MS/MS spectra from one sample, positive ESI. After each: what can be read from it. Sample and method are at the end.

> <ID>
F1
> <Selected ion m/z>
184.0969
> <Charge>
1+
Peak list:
MZ 58.0654 INT 690 = C3H8N+ | MZ 68.0496 INT 1526 = C4H6N+ | MZ 70.0653 INT 2459 = C4H8N+ | MZ 72.0808 INT 1887 = C4H10N+ | MZ 84.0445 INT 1997 = C4H6NO+ | MZ 86.0601 INT 1413 = C4H8NO+
MZ 86.0965 INT 1317 = C5H12N+ | MZ 95.0855 INT 1835 = C7H11+ | MZ 96.0445 INT 2164 = C5H6NO+ | MZ 98.0601 INT 803 = C5H8NO+ | MZ 100.0758 INT 742 = C5H10NO+ | MZ 110.0604 INT 1117 = C6H8NO+
MZ 110.0968 INT 781 = C7H12N+ | MZ 113.0711 INT 1498 | MZ 124.0763 INT 1387 = C7H10NO+ | MZ 138.0552 INT 1976 = C7H8NO2+ | MZ 138.0915 INT 8793 = C8H12NO+ | MZ 138.1280 INT 1579
MZ 139.0500 INT 3330 | MZ 139.0862 INT 2668 | MZ 142.0500 INT 9999 = C6H8NO3+ | MZ 142.0865 INT 1338 = C7H12NO2+ | MZ 156.1026 INT 1088 = C8H14NO2+ | MZ 156.1382 INT 790
MZ 166.0856 INT 3591 = C9H12NO2+ | MZ 166.1225 INT 781 | MZ 167.0819 INT 1617 | MZ 184.0965 INT 8857 = C9H14NO3+ precursor
-> Ion formula C9H14NO3+; adduct and structure open. Estimated probability 0.99. Retention time: 1.2 min.

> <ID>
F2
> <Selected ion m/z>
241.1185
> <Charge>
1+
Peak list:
MZ 55.0547 INT 4743 = C4H7+ | MZ 57.0702 INT 3837 = C4H9+ | MZ 67.0545 INT 2902 = C5H7+ | MZ 69.0700 INT 5772 = C5H9+ | MZ 70.0652 INT 2284 = C4H8N+ | MZ 71.0854 INT 857 = C5H11+
MZ 74.0237 INT 2938 = C2H4NO2+ | MZ 79.0544 INT 1077 = C6H7+ | MZ 81.0700 INT 2894 = C6H9+ | MZ 83.0855 INT 2975 = C6H11+ | MZ 84.0444 INT 9999 = C4H6NO+ | MZ 84.0809 INT 2490 = C5H10N+
MZ 85.0650 INT 890 = C5H9O+ | MZ 86.0965 INT 878 = C5H12N+ | MZ 93.0699 INT 1147 = C7H9+ | MZ 95.0857 INT 2524 = C7H11+ | MZ 97.1014 INT 2365 = C7H13+ | MZ 98.0600 INT 984 = C5H8NO+
MZ 105.0700 INT 1075 = C8H9+ | MZ 107.0855 INT 1098 = C8H11+ | MZ 109.1014 INT 911 = C8H13+ | MZ 111.1169 INT 879 = C8H15+ | MZ 121.1014 INT 1226 = C9H13+ | MZ 123.1169 INT 895 = C9H15+
MZ 129.0661 INT 1126 = C5H9N2O2+ | MZ 130.0864 INT 3937 = C6H12NO2+ | MZ 184.9690 INT 2048 | MZ 195.1134 INT 1322 = C10H15N2O2+
-> Ion formula C11H17N2O4+; adduct and structure open. Estimated probability 0.99. Retention time: 1.7 min.

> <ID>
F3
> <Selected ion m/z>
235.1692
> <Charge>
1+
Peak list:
MZ 55.0546 INT 450 = C4H7+ | MZ 56.9651 INT 997 | MZ 57.0702 INT 3692 = C4H9+ | MZ 58.9953 INT 438 | MZ 69.0702 INT 273 = C5H9+ | MZ 79.0543 INT 350 = C6H7+
MZ 81.0336 INT 279 = C5H5O+ | MZ 81.0699 INT 323 = C6H9+ | MZ 84.9595 INT 489 | MZ 91.0540 INT 294 = C7H7+ | MZ 95.0855 INT 388 = C7H11+ | MZ 100.9911 INT 304
MZ 105.0695 INT 371 = C8H9+ | MZ 107.0491 INT 969 = C7H7O+ | MZ 109.1010 INT 280 = C8H13+ | MZ 110.0714 INT 967 | MZ 119.0854 INT 291 = C9H11+ | MZ 121.0647 INT 267 = C8H9O+
MZ 123.0433 INT 301 = C7H7O2+ | MZ 125.0055 INT 275 | MZ 136.0755 INT 355 | MZ 163.0272 INT 359 | MZ 164.0167 INT 412 | MZ 179.1070 INT 2416 = C11H15O2+
MZ 190.0865 INT 321 | MZ 206.9363 INT 1077 | MZ 207.1115 INT 282 | MZ 235.1683 INT 9999 = C15H23O2+ precursor
-> Ion formula C15H23O2+; adduct and structure open. Estimated probability 1.00. Retention time: 1.9 min.

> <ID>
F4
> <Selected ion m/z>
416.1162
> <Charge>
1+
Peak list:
MZ 70.0651 INT 277 | MZ 84.0805 INT 216 | MZ 155.0307 INT 290 | MZ 185.0421 INT 414 = C6H10NaO5+ | MZ 233.2324 INT 192 | MZ 278.0640 INT 232
MZ 294.0934 INT 913 | MZ 295.0784 INT 900 = C12H16NaO7+ | MZ 312.1047 INT 377 = C12H19NNaO7+ | MZ 338.0844 INT 4938 = C13H17NNaO8+ | MZ 352.3607 INT 182 | MZ 356.0945 INT 2361 = C13H19NNaO9+
MZ 398.1055 INT 7651 = C15H21NNaO10+ | MZ 406.1049 INT 187 | MZ 416.1160 INT 9999 = C15H23NNaO11+ precursor
-> Likely formula C15H23NO11 ([M+Na]+, ion C15H23NNaO11+). Estimated probability 0.95. Retention time: 2.3 min.
Candidates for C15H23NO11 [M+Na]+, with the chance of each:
CC(=O)NC1C(O)CC(O)(C(=O)O)OC1C(O)C(COC(C)=O)OC(C)=O, p=14%
CC(=O)NC1C(O)CC(O)(C(=O)O)OC1C(OC(C)=O)C(O)COC(C)=O, p=10%
something else, p=76%

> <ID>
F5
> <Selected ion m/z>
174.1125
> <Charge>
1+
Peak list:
MZ 58.0655 INT 1372 = C3H8N+ | MZ 60.0446 INT 868 = C2H6NO+ | MZ 67.0543 INT 1838 = C5H7+ | MZ 70.0652 INT 789 = C4H8N+ | MZ 72.0445 INT 807 = C3H6NO+ | MZ 72.0809 INT 5761 = C4H10N+
MZ 84.0444 INT 864 = C4H6NO+ | MZ 84.0807 INT 1698 = C5H10N+ | MZ 86.0602 INT 1362 = C4H8NO+ | MZ 86.0965 INT 9999 = C5H12N+ | MZ 91.0542 INT 790 = C7H7+ | MZ 100.0394 INT 1711 = C4H6NO2+
MZ 100.0759 INT 1334 = C5H10NO+ | MZ 110.1047 INT 1855 | MZ 114.0554 INT 1405 = C5H8NO2+ | MZ 114.0913 INT 4565 = C6H12NO+ | MZ 116.9663 INT 1329 | MZ 117.9663 INT 1809
MZ 118.0653 INT 1435 | MZ 128.1069 INT 7519 = C7H14NO+ | MZ 128.1433 INT 1306 | MZ 132.0809 INT 2512 | MZ 132.1024 INT 1466 = C6H14NO2+ | MZ 143.9819 INT 2988
MZ 146.0600 INT 4438 | MZ 155.9822 INT 809 | MZ 156.1016 INT 3357 = C8H14NO2+ | MZ 174.1129 INT 6264 = C8H16NO3+ precursor
-> Likely formula C8H15NO3 ([M+H]+, ion C8H16NO3+). Estimated probability 0.92. Retention time: 1.4 min.
Candidates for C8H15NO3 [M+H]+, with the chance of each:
N-acetyl-l-leucine, CC(=O)NC(CC(C)C)C(=O)O, p=42%
N-Acetyl-allo-isoleucine, CCC(C)C(NC(C)=O)C(=O)O, p=16%
N-acetyl-d-norleucine, CCCCC(NC(C)=O)C(=O)O, p=5%
something else, p=37%

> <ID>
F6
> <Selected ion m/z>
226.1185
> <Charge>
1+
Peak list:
MZ 55.0544 INT 708 = C4H7+ | MZ 68.0496 INT 570 = C4H6N+ | MZ 69.0335 INT 493 = C4H5O+ | MZ 69.0700 INT 462 = C5H9+ | MZ 70.0652 INT 9999 = C4H8N+ | MZ 72.0809 INT 653 = C4H10N+
MZ 81.0332 INT 474 = C5H5O+ | MZ 81.0698 INT 637 = C6H9+ | MZ 84.0444 INT 5864 = C4H6NO+ | MZ 84.0805 INT 601 = C5H10N+ | MZ 86.0965 INT 816 = C5H12N+ | MZ 93.0697 INT 462 = C7H9+
MZ 95.0855 INT 547 = C7H11+ | MZ 98.0600 INT 603 = C5H8NO+ | MZ 112.0755 INT 479 = C6H10NO+ | MZ 115.0867 INT 7953 = C5H11N2O+ | MZ 125.0711 INT 1372 = C6H9N2O+ | MZ 153.0656 INT 1723 = C7H9N2O2+
MZ 153.1021 INT 826 = C8H13N2O+ | MZ 180.1010 INT 771 | MZ 181.0965 INT 4746 = C9H13N2O2+ | MZ 181.1339 INT 508 | MZ 197.9041 INT 3545 | MZ 199.0872 INT 441
MZ 208.1118 INT 606 | MZ 208.1320 INT 706 | MZ 209.0925 INT 5371 = C10H13N2O3+ | MZ 209.1282 INT 472
-> Ion formula C10H16N3O3+; adduct and structure open. Estimated probability 0.99. Retention time: 1.8 min.
Candidates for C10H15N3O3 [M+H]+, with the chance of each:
NC(=O)C1CCCN1C(=O)C1CCC(=O)N1, p=16%
5-oxo-N-(pyrrolidine-2-carbonyl)pyrrolidine-2-carboxamide, O=C1CCC(C(=O)NC(=O)C2CCCN2)N1, p=8%
something else, p=76%

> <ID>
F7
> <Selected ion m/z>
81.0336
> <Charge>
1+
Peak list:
MZ 51.0233 INT 330 = C4H3+ | MZ 53.0390 INT 6738 = C4H5+ | MZ 62.9902 INT 2303 | MZ 79.0543 INT 1922 | MZ 81.0336 INT 9999 = C5H5O+ precursor
-> Ion formula C5H5O+; adduct and structure open. Estimated probability 0.97. Retention time: 1.7 min.

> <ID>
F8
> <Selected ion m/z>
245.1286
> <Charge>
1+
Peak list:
MZ 67.0542 INT 253 = C5H7+ | MZ 70.0652 INT 6157 = C4H8N+ | MZ 72.0806 INT 363 = C4H10N+ | MZ 84.0443 INT 275 = C4H6NO+ | MZ 84.0806 INT 245 | MZ 84.9597 INT 373
MZ 86.0965 INT 1775 = C5H12N+ | MZ 91.0542 INT 358 = C7H7+ | MZ 95.0856 INT 263 = C7H11+ | MZ 98.0599 INT 1211 = C5H8NO+ | MZ 113.0347 INT 3012 = C4H5N2O2+ | MZ 120.0808 INT 6215 = C8H10N+
MZ 131.0490 INT 281 = C9H7O+ | MZ 136.9051 INT 262 | MZ 145.0882 INT 248 | MZ 154.0737 INT 2383 = C7H10N2O2+• | MZ 172.1116 INT 849 = C12H14N+ | MZ 188.8958 INT 2240
MZ 198.8996 INT 345 | MZ 198.9699 INT 465 | MZ 198.9885 INT 349 | MZ 205.8984 INT 471 | MZ 206.9355 INT 252 | MZ 216.8911 INT 4284
MZ 217.1343 INT 459 = C13H17N2O+ | MZ 226.8758 INT 370 | MZ 234.9029 INT 274 | MZ 245.1289 INT 9999 = C14H17N2O2+ precursor
-> Likely formula C14H16N2O2 ([M+H]+, ion C14H17N2O2+). Likely class: Carboxylic acids and derivatives. Estimated probability 0.90. Retention time: 1.5 min.
Candidates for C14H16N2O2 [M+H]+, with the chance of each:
cyclo(L-Phe-D-Pro), O=C1NC(Cc2ccccc2)C(=O)N2CCCC12, p=21%
6-benzyl-1-prop-2-enylpiperazine-2,5-dione, C=CCN1C(=O)CNC(=O)C1Cc1ccccc1, p=4%
O=C1NC(=O)C(Cc2ccccc2)N2CCCC12, p=3%
something else, p=72%

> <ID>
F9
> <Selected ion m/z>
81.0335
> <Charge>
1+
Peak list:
MZ 51.0233 INT 254 | MZ 53.0390 INT 7031 = C4H5+ | MZ 62.9902 INT 2445 | MZ 79.0543 INT 1614 | MZ 81.0336 INT 9999 = C5H5O+ precursor
-> Ion formula C5H5O+; adduct and structure open. Estimated probability 1.00. Retention time: 2.1 min.

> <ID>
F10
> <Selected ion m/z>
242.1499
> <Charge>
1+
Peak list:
MZ 55.0546 INT 564 = C4H7+ | MZ 56.9649 INT 721 | MZ 57.0701 INT 1199 = C4H9+ | MZ 67.0543 INT 691 = C5H7+ | MZ 68.0498 INT 587 = C4H6N+ | MZ 69.0699 INT 2160 = C5H9+
MZ 70.0652 INT 1208 = C4H8N+ | MZ 71.0855 INT 918 = C5H11+ | MZ 72.0809 INT 1075 = C4H10N+ | MZ 81.0698 INT 702 = C6H9+ | MZ 84.0445 INT 6845 = C4H6NO+ | MZ 84.0809 INT 738 = C5H10N+
MZ 86.0964 INT 9149 = C5H12N+ | MZ 98.0602 INT 677 = C5H8NO+ | MZ 128.0706 INT 643 = C6H10NO2+ | MZ 129.0659 INT 2868 = C5H9N2O2+ | MZ 140.0459 INT 606 = C5H6N3O2+ | MZ 183.1125 INT 723 = C9H15N2O2+
MZ 196.1331 INT 1157 | MZ 197.0939 INT 641 | MZ 197.1281 INT 9999 = C10H17N2O2+ | MZ 201.9897 INT 602 | MZ 225.1232 INT 2802 = C11H17N2O3+ | MZ 242.1531 INT 1130
-> Likely formula C11H19N3O3 ([M+H]+, ion C11H20N3O3+). Likely class: Carboxylic acids and derivatives. Estimated probability 0.70. Retention time: 1.9 min.
Candidates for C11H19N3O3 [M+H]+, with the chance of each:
CC(C)CC1NC(=O)C(CCC(N)=O)NC1=O, p=27%
3-(5-butan-2-yl-3,6-dioxopiperazin-2-yl)propanamide, CCC(C)C1NC(=O)C(CCC(N)=O)NC1=O (in silico), p=7%
something else, p=66%

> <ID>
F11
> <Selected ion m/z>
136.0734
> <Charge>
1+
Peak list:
MZ 55.9347 INT 3341 | MZ 71.9294 INT 598 | MZ 72.9372 INT 1879 | MZ 80.0495 INT 530 = C5H6N+ | MZ 89.9400 INT 544 | MZ 90.9478 INT 1014
MZ 91.0543 INT 9946 = C7H7+ | MZ 94.0400 INT 236 | MZ 94.0653 INT 722 = C6H8N+ | MZ 105.9348 INT 433 | MZ 107.0730 INT 235 | MZ 107.9505 INT 735
MZ 108.0444 INT 717 = C6H6NO+ | MZ 108.0807 INT 812 = C7H10N+ | MZ 118.0653 INT 1083 = C8H8N+ | MZ 119.0351 INT 1087 | MZ 119.0494 INT 517 = C8H7O+ | MZ 121.0888 INT 266
MZ 125.9613 INT 462 | MZ 136.0758 INT 9999 = C8H10NO+ precursor
-> Ion formula C8H10NO+; adduct and structure open. Estimated probability 0.92. Retention time: 1.4 min.

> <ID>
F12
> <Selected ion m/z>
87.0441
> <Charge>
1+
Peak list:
MZ 59.0495 INT 469 = C3H7O+ | MZ 68.9824 INT 108 | MZ 69.0337 INT 2199 = C4H5O+ | MZ 69.0701 INT 269 | MZ 70.0166 INT 62 | MZ 70.0290 INT 68
MZ 70.0369 INT 253 | MZ 70.0655 INT 64 | MZ 70.0733 INT 71 | MZ 87.0442 INT 9999 = C4H7O2+ precursor
-> Likely formula C4H6O2 ([M+H]+, ion C4H7O2+). Estimated probability 0.97. Retention time: 1.8 min.
Candidates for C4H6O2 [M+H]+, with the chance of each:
gamma-Butyrolactone, O=C1CCCO1, p=6%
Cyclopropane carboxylic acid, O=C(O)C1CC1, p=3%
CC(=O)C(C)=O, p=3%
something else, p=88%

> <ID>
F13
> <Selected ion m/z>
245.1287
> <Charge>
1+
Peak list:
MZ 55.0545 INT 358 = C4H7+ | MZ 56.9649 INT 294 | MZ 70.0652 INT 7138 = C4H8N+ | MZ 81.0699 INT 430 = C6H9+ | MZ 84.9596 INT 536 | MZ 86.0966 INT 1841 = C5H12N+
MZ 91.0542 INT 523 = C7H7+ | MZ 93.0703 INT 432 = C7H9+ | MZ 98.0601 INT 1282 = C5H8NO+ | MZ 105.0699 INT 612 = C8H9+ | MZ 113.0345 INT 3672 = C4H5N2O2+ | MZ 119.0855 INT 392 = C9H11+
MZ 120.0809 INT 5610 = C8H10N+ | MZ 131.0492 INT 321 = C9H7O+ | MZ 154.0736 INT 1742 = C7H10N2O2+• | MZ 172.1123 INT 425 = C12H14N+ | MZ 188.8961 INT 2749 | MZ 198.9000 INT 503
MZ 198.9696 INT 352 | MZ 198.9885 INT 359 | MZ 205.8985 INT 353 | MZ 206.9079 INT 321 | MZ 216.8910 INT 5073 | MZ 217.0981 INT 401 = C12H13N2O2+
MZ 217.1332 INT 1205 = C13H17N2O+ | MZ 226.8748 INT 419 | MZ 234.9020 INT 625 | MZ 245.1288 INT 9999 = C14H17N2O2+ precursor
-> Likely formula C14H16N2O2 ([M+H]+, ion C14H17N2O2+). Estimated probability 0.91. Retention time: 2.0 min.
Candidates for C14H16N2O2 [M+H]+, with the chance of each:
cyclo(L-Phe-D-Pro), O=C1NC(Cc2ccccc2)C(=O)N2CCCC12, p=21%
6-benzyl-1-prop-2-enylpiperazine-2,5-dione, C=CCN1C(=O)CNC(=O)C1Cc1ccccc1, p=4%
O=C1NC(=O)C(Cc2ccccc2)N2CCCC12, p=3%
something else, p=72%

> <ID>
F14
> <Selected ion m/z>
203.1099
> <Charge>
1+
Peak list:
MZ 55.0546 INT 771 = C4H7+ | MZ 67.0544 INT 5151 = C5H7+ | MZ 69.0700 INT 273 | MZ 72.0808 INT 458 | MZ 77.0054 INT 5732 = C2H5OS+ | MZ 79.0541 INT 258
MZ 81.0699 INT 972 = C6H9+ | MZ 84.0809 INT 245 | MZ 86.0963 INT 1100 | MZ 95.0159 INT 9999 = C2H7O2S+ | MZ 107.0851 INT 795 = C8H11+ | MZ 109.1012 INT 2590 = C8H13+
MZ 112.1121 INT 799 | MZ 118.0320 INT 722 | MZ 120.0809 INT 663 | MZ 121.0317 INT 740 = C4H9O2S+ | MZ 129.1390 INT 464 | MZ 134.0603 INT 544
MZ 135.0466 INT 246 | MZ 138.9860 INT 240 | MZ 143.0525 INT 663 = C7H11OS+ | MZ 147.0474 INT 535 = C6H11O2S+ | MZ 157.0672 INT 784 | MZ 161.0625 INT 2143 = C7H13O2S+
MZ 167.0895 INT 232 | MZ 185.0992 INT 3257 = C10H17OS+ | MZ 186.0545 INT 203
-> Level 4: C10H19O2S+. Retention time: 2.3 min.

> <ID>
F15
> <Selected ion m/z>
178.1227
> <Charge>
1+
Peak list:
MZ 58.0654 INT 2439 = C3H8N+ | MZ 59.0732 INT 254 | MZ 72.9371 INT 132 | MZ 88.0215 INT 647 | MZ 91.0542 INT 4560 = C7H7+ | MZ 104.0496 INT 305 = C7H6N+
MZ 105.0697 INT 343 = C8H9+ | MZ 111.0440 INT 153 | MZ 113.9636 INT 261 | MZ 119.0491 INT 6127 = C8H7O+ | MZ 125.0189 INT 328 | MZ 132.0806 INT 177
MZ 136.0755 INT 178 | MZ 141.9586 INT 125 | MZ 150.0150 INT 153 | MZ 150.0550 INT 142 | MZ 150.0658 INT 160 | MZ 150.0915 INT 350 = C9H12NO+
MZ 155.0294 INT 221 | MZ 160.0393 INT 842 | MZ 160.0753 INT 267 | MZ 178.1225 INT 9999 = C11H16NO+ precursor
-> Ion formula C11H16NO+; adduct and structure open. Estimated probability 1.00. Retention time: 2.2 min.
Candidates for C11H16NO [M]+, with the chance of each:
trimethyl(phenacyl)azanium, C[N+](C)(C)CC(=O)c1ccccc1, p=51%
something else, p=49%

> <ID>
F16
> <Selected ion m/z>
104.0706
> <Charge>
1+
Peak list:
MZ 58.0291 INT 305 | MZ 58.0654 INT 9999 = C3H8N+ | MZ 60.0811 INT 1367 = C3H10N+ | MZ 62.0603 INT 241 | MZ 85.9631 INT 291 | MZ 86.0601 INT 532 = C4H8NO+
MZ 86.0964 INT 571 | MZ 87.0441 INT 547 = C4H7O2+ | MZ 104.0707 INT 1946 = C4H10NO2+ precursor
-> Likely formula C4H9NO2 ([M+H]+, ion C4H10NO2+). Estimated probability 0.72. Retention time: 1.8 min.

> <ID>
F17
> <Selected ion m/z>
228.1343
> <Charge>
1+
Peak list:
MZ 55.0546 INT 744 = C4H7+ | MZ 57.0702 INT 563 = C4H9+ | MZ 67.0543 INT 444 = C5H7+ | MZ 69.0700 INT 1804 = C5H9+ | MZ 70.0652 INT 2505 = C4H8N+ | MZ 72.0809 INT 5473 = C4H10N+
MZ 81.0700 INT 546 = C6H9+ | MZ 84.0445 INT 5126 = C4H6NO+ | MZ 84.0809 INT 1468 = C5H10N+ | MZ 86.0961 INT 2737 = C5H12N+ | MZ 97.0648 INT 616 = C6H9O+ | MZ 100.0758 INT 467 = C5H10NO+
MZ 112.0505 INT 1747 = C4H6N3O+ | MZ 112.0758 INT 624 = C6H10NO+ | MZ 114.0551 INT 724 = C5H8NO2+ | MZ 115.0499 INT 668 = C4H7N2O2+ | MZ 115.0867 INT 1280 = C5H11N2O+ | MZ 141.1023 INT 518 = C7H13N2O+
MZ 155.1180 INT 1573 = C8H15N2O+ | MZ 169.0971 INT 643 = C8H13N2O2+ | MZ 181.9930 INT 1380 | MZ 182.1180 INT 2048 | MZ 182.1548 INT 639 | MZ 183.1129 INT 9999 = C9H15N2O2+
MZ 210.0928 INT 533 | MZ 210.1126 INT 592 | MZ 210.1498 INT 521 | MZ 211.1075 INT 4011 = C10H15N2O3+
-> Ion formula C10H18N3O3+; adduct and structure open. Likely class: Carboxylic acids and derivatives. Estimated probability 0.99. Retention time: 1.3 min.
Candidates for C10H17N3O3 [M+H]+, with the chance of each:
Cordycedipeptide A, CCC(C)C1NC(=O)C(CC(N)=O)NC1=O, p=10%
CC(C)C1NC(=O)C(CCC(N)=O)NC1=O (in silico), p=9%
CC(C)CC1NC(=O)C(CC(N)=O)NC1=O, p=7%
something else, p=74%

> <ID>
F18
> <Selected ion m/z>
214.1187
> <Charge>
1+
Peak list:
MZ 55.0546 INT 2800 = C4H7+ | MZ 55.9347 INT 1267 | MZ 57.0702 INT 1338 = C4H9+ | MZ 69.0699 INT 3557 = C5H9+ | MZ 70.0653 INT 5258 = C4H8N+ | MZ 72.0808 INT 4502 = C4H10N+
MZ 81.0700 INT 1231 = C6H9+ | MZ 83.0492 INT 2457 = C5H7O+ | MZ 84.0443 INT 2186 = C4H6NO+ | MZ 84.0807 INT 2702 = C5H10N+ | MZ 86.0602 INT 2146 = C4H8NO+ | MZ 98.0602 INT 2654 = C5H8NO+
MZ 98.0964 INT 1242 = C6H12N+ | MZ 100.0395 INT 4270 = C4H6NO2+ | MZ 105.0702 INT 2148 = C8H9+ | MZ 112.0755 INT 2888 = C6H10NO+ | MZ 127.0865 INT 3191 = C6H11N2O+ | MZ 141.0011 INT 1810
MZ 141.1027 INT 5380 = C7H13N2O+ | MZ 158.0273 INT 1229 | MZ 168.1020 INT 8485 | MZ 168.1381 INT 2040 | MZ 169.0973 INT 9999 = C8H13N2O2+ | MZ 183.9125 INT 3044
MZ 195.9432 INT 3242 | MZ 196.0967 INT 2115 | MZ 196.1338 INT 3147 | MZ 197.0932 INT 5039
-> Ion formula C9H16N3O3+; adduct and structure open. Estimated probability 0.98. Retention time: 1.3 min.

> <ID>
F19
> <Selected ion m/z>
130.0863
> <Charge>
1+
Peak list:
MZ 56.0498 INT 304 | MZ 74.0237 INT 248 | MZ 84.0444 INT 9999 = C4H6NO+ | MZ 84.0808 INT 1058 = C5H10N+ | MZ 85.0477 INT 254 | MZ 112.0757 INT 232
MZ 130.0863 INT 701 = C6H12NO2+ precursor
-> Ion formula C6H12NO2+; adduct and structure open. Estimated probability 1.00. Retention time: 1.8 min.

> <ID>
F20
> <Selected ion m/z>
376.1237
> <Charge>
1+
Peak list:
MZ 60.0447 INT 2920 = C2H6NO+ | MZ 79.0544 INT 1495 = C6H7+ | MZ 81.0337 INT 1643 = C5H5O+ | MZ 84.0443 INT 1592 = C4H6NO+ | MZ 85.0284 INT 1272 = C4H5O2+ | MZ 96.0445 INT 1421 = C5H6NO+
MZ 106.0652 INT 1492 = C7H8N+ | MZ 107.0492 INT 1886 = C7H7O+ | MZ 110.0600 INT 1228 = C6H8NO+ | MZ 122.0600 INT 3159 = C7H8NO+ | MZ 123.0441 INT 1515 = C7H7O2+ | MZ 132.0444 INT 1996 = C8H6NO+
MZ 134.0603 INT 1983 = C8H8NO+ | MZ 136.0394 INT 4104 = C7H6NO2+ | MZ 138.0551 INT 1683 = C7H8NO2+ | MZ 150.0550 INT 4326 = C8H8NO2+ | MZ 151.0391 INT 4968 = C8H7O3+ | MZ 168.0655 INT 1249 = C8H10NO3+
MZ 178.0501 INT 4309 = C9H8NO3+ | MZ 179.0340 INT 6796 = C9H7O4+ | MZ 182.0448 INT 5512 = C8H8NO4+ | MZ 196.0607 INT 6049 = C9H10NO4+ | MZ 238.0711 INT 3327 = C11H12NO5+ | MZ 256.0810 INT 2270 = C11H14NO6+
MZ 298.0915 INT 2776 = C13H16NO7+ | MZ 316.1027 INT 9628 = C13H18NO8+ | MZ 358.1131 INT 1437 = C15H20NO9+ | MZ 376.1237 INT 9999 = C15H22NO10+ precursor
-> Ion formula C15H22NO10+; adduct and structure open. Estimated probability 1.00. Retention time: 2.3 min.

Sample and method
MS platform: Q Exactive
This injection: run type: blank; method: reverse phase C8, positive ESI, Q Exactive Plus, ddMS2
Title: Mice GIMap Large-Intestine Positive
